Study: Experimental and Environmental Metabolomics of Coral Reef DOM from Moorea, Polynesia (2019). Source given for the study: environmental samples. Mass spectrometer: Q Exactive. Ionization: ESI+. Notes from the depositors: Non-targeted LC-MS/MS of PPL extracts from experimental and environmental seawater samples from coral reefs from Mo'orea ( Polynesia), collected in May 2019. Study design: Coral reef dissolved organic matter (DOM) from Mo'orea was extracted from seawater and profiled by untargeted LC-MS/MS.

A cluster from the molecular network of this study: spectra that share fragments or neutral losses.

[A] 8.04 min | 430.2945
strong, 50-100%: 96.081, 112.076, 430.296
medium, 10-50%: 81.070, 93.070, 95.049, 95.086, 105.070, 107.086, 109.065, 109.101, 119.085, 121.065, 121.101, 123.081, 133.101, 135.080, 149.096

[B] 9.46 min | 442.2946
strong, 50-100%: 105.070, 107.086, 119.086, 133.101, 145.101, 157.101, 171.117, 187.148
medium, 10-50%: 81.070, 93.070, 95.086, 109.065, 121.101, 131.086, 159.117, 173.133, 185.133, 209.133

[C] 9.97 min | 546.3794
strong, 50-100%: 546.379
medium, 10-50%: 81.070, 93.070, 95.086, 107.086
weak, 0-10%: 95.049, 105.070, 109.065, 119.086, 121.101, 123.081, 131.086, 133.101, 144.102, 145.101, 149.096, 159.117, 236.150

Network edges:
C = B +C5H12O2 (104.085)
C = A +C6H12O2 (116.085)

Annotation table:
C: Fragments are those of a lyso-DGTS or lyso-DGTA betaine lipid. Mass fits LDGTS 22:6, C32H51NO6, as [M+H]+.
B: Ion formula C27H40NO4+; adduct and structure open.
A: Ion formula C26H40NO4+; adduct and structure open.
